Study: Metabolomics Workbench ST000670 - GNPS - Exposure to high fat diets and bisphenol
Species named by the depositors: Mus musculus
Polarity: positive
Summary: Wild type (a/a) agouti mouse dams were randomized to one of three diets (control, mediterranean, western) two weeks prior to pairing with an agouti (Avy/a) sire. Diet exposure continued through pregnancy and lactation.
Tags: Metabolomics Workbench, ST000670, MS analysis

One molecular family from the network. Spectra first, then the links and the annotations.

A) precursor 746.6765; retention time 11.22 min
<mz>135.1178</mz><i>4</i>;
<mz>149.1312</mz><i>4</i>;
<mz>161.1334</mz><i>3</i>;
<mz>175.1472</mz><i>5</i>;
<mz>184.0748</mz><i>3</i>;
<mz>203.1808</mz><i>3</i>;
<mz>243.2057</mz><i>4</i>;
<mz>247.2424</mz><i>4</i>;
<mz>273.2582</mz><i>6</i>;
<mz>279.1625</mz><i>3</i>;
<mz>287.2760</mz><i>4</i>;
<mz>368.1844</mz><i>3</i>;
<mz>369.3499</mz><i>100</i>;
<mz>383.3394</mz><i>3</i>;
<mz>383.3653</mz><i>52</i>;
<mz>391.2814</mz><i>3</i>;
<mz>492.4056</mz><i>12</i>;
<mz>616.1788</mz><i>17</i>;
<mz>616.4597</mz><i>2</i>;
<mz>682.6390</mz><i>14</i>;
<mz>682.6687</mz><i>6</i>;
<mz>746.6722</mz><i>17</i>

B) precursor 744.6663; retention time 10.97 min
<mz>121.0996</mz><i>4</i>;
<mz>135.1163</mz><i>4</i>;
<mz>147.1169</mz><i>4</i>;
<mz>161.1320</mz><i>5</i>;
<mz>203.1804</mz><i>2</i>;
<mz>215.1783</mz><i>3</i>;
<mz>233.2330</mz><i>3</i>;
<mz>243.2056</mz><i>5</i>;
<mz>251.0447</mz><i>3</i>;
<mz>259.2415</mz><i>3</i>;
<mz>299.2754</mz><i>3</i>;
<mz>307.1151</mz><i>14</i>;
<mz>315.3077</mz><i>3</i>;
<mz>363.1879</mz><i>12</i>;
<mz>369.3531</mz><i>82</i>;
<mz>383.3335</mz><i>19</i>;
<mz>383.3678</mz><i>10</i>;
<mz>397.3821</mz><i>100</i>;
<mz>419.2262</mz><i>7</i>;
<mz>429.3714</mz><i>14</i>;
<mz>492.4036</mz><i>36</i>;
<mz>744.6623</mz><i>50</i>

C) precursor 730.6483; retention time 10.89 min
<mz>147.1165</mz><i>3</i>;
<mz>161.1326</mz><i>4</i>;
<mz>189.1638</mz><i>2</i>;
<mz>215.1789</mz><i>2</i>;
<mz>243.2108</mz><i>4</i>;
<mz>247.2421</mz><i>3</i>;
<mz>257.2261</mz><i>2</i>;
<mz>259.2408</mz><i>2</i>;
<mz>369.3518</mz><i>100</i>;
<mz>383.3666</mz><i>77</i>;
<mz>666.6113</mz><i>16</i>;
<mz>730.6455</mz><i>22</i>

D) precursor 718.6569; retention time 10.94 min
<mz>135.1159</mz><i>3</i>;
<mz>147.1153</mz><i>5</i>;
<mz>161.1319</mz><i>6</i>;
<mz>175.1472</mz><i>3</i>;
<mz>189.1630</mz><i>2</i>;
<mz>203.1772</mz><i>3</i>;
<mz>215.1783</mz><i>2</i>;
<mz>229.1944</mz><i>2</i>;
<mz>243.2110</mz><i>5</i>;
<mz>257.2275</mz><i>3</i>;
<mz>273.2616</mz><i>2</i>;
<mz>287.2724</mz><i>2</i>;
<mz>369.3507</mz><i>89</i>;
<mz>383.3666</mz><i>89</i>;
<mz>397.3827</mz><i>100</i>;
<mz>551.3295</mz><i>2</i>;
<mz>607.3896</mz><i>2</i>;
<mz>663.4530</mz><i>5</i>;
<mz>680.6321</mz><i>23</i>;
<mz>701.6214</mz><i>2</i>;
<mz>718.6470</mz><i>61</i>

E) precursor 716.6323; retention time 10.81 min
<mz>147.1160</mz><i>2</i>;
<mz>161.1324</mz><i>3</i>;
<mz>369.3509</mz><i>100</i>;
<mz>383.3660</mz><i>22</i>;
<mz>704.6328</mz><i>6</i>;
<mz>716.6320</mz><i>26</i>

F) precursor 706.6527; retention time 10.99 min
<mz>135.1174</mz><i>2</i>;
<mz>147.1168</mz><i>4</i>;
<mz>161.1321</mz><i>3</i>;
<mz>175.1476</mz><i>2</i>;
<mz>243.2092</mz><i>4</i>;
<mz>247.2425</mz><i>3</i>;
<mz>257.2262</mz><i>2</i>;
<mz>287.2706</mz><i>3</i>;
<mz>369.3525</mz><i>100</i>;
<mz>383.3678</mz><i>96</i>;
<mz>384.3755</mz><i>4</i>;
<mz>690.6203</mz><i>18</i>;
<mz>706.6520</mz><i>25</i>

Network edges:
C vs F: delta m/z 23.9956, +C2
C vs E: delta m/z 14.0160, +CH2
A vs C: delta m/z 16.0281, +CH4
B vs C: delta m/z 14.0180, +CH2
D vs F: delta m/z 12.0042, +C

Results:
C: Peaks explained: 383.3666 C28H47+, 369.3518 C27H45+, 161.1326 C12H17+. Lipid: CE 23:5 (C50H80O2, [M+NH4]+). Double-bond position and branching are not determined.
F: CE 21:3, C48H80O2, [M+NH4]+; cholesteryl ester by its class-specific fragments.
E: Assigned ions: 383.3660 C28H47+, 369.3509 C27H45+. CE 22:5, C49H78O2, [M+NH4]+; cholesteryl ester by its class-specific fragments.
A: Fragments are those of a cholesteryl ester. Mass fits CE 24:4, C51H84O2, as [M+NH4]+.
B: Level 3: CE 24:5 | C51H82O2 | [M+NH4]+.
D: Ion formula C49H84NO2+; adduct and structure open. Likely class: Steroids and steroid derivatives.
